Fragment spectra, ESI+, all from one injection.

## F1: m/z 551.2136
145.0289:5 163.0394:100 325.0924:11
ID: Ion C27H35O12+, likely [M+H]+ of C27H34O12; structure open. (p = 0.94).
Peak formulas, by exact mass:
- 325.0924: C15H17O8+
- 163.0394: C9H7O3+
- 145.0289: C9H5O2+
Possible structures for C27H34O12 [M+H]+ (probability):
- O=C(O)CC1CCC(=O)C1CC=CCCOC1OC(COC(=O)C=Cc2ccc(O)c(O)c2)C(O)C(O)C1O, p=0.35
- something else, p=0.65

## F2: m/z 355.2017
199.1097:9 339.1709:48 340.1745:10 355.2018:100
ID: The ion is C21H27N2O3+. (p = 0.93).
Peak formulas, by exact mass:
- 355.2018: precursor
- 339.1709: C20H23N2O3+ loss of CH4

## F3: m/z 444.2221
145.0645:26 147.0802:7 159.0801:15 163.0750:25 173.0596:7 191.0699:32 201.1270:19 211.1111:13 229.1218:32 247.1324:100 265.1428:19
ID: Ion C21H34NO9+, likely [M+NH4]+ of C21H30O9; structure open. (p = 0.99).
Peak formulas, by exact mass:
- 265.1428: C15H21O4+
- 247.1324: C15H19O3+
- 229.1218: C15H17O2+
- 211.1111: C15H15O+
- 201.1270: C14H17O+
- 191.0699: C11H11O3+
- 173.0596: C11H9O2+
- 163.0750: C10H11O2+
- 159.0801: C11H11O+
- 147.0802: C10H11O+
- 145.0645: C10H9O+

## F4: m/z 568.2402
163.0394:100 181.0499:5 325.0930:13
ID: Ion C27H38NO12+, likely [M+NH4]+ of C27H34O12; structure open. (p = 0.91).
Peak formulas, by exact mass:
- 181.0499: C9H9O4+
- 163.0394: C9H7O3+
Possible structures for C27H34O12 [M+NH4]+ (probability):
- O=C(O)CC1CCC(=O)C1CC=CCCOC1OC(COC(=O)C=Cc2ccc(O)c(O)c2)C(O)C(O)C1O, p=0.20
- something else, p=0.80

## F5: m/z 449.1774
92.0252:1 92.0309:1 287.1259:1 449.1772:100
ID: Ion C21H30NaO9+, likely [M+Na]+ of C21H30O9; structure open. Another ion of the same compound would help confirm this. (p = 0.92).
Peak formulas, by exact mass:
- 449.1772: precursor
- 287.1259: C15H20NaO4+
- 92.0252: C6H4O+•

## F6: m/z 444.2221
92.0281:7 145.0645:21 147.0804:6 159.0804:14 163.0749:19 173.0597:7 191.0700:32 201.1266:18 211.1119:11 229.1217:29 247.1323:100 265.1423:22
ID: Ion C21H34NO9+, likely [M+NH4]+ of C21H30O9; structure open. (p = 0.99).
Peak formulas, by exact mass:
- 247.1323: C15H19O3+
- 229.1217: C15H17O2+
- 211.1119: C15H15O+
- 201.1266: C14H17O+
- 191.0700: C11H11O3+
- 173.0597: C11H9O2+
- 163.0749: C10H11O2+
- 159.0804: C11H11O+
- 147.0804: C10H11O+
- 145.0645: C10H9O+

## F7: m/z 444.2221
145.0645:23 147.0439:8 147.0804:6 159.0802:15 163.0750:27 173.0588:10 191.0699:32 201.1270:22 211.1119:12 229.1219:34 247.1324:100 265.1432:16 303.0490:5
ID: Ion C21H34NO9+, likely [M+NH4]+ of C21H30O9; structure open. (p = 0.99).
Peak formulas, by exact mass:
- 265.1432: C15H21O4+
- 247.1324: C15H19O3+
- 229.1219: C15H17O2+
- 211.1119: C15H15O+
- 201.1270: C14H17O+
- 191.0699: C11H11O3+
- 173.0588: C11H9O2+
- 163.0750: C10H11O2+
- 159.0802: C11H11O+
- 147.0804: C10H11O+
- 147.0439: C9H7O2+
- 145.0645: C10H9O+

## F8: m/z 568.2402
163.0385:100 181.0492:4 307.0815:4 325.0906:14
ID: Ion C27H38NO12+, likely [M+NH4]+ of C27H34O12; structure open. (p = 0.91).
Peak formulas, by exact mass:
- 307.0815: C15H15O7+
- 181.0492: C9H9O4+
- 163.0385: C9H7O3+
Possible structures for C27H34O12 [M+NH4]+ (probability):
- O=C(O)CC1CCC(=O)C1CC=CCCOC1OC(COC(=O)C=Cc2ccc(O)c(O)c2)C(O)C(O)C1O, p=0.20
- something else, p=0.80

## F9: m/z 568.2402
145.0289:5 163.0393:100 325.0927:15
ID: Ion C27H38NO12+, likely [M+NH4]+ of C27H34O12; structure open. (p = 0.91).
Peak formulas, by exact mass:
- 325.0927: C15H17O8+
- 163.0393: C9H7O3+
- 145.0289: C9H5O2+
Possible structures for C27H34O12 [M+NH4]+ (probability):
- O=C(O)CC1CCC(=O)C1CC=CCCOC1OC(COC(=O)C=Cc2ccc(O)c(O)c2)C(O)C(O)C1O, p=0.20
- something else, p=0.80

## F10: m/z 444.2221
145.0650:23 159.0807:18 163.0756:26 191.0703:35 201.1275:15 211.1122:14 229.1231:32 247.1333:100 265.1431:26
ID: Ion C21H34NO9+, likely [M+NH4]+ of C21H30O9; structure open. (p = 0.99).
Peak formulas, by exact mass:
- 265.1431: C15H21O4+
- 247.1333: C15H19O3+
- 229.1231: C15H17O2+
- 211.1122: C15H15O+
- 201.1275: C14H17O+
- 191.0703: C11H11O3+
- 163.0756: C10H11O2+
- 159.0807: C11H11O+
- 145.0650: C10H9O+

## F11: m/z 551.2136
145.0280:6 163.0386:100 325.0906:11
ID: Ion C27H35O12+, likely [M+H]+ of C27H34O12; structure open. Class: Fatty Acyls. (p = 0.94).
Peak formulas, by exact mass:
- 163.0386: C9H7O3+
- 145.0280: C9H5O2+
Possible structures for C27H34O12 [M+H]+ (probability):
- O=C(O)CC1CCC(=O)C1CC=CCCOC1OC(COC(=O)C=Cc2ccc(O)c(O)c2)C(O)C(O)C1O, p=0.35
- something else, p=0.65

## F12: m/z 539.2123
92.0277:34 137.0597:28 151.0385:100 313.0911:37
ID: The ion is C26H35O12+. (p = 0.90).
Peak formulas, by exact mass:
- 313.0911: C14H17O8+
- 151.0385: C8H7O3+
- 137.0597: C8H9O2+
Possible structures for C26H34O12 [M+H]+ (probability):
- COc1cc(C2OCC(Cc3ccc(OC4OC(CO)C(O)C(O)C4O)c(OC)c3)C2(O)CO)ccc1O, p=0.06
- CC=C1C(OC2OC(CC)C(O)C(O)C2O)OC=C(C(=O)OC)C1CC(=O)OCCc1ccc(O)c(O)c1, p=0.04
- something else, p=0.90
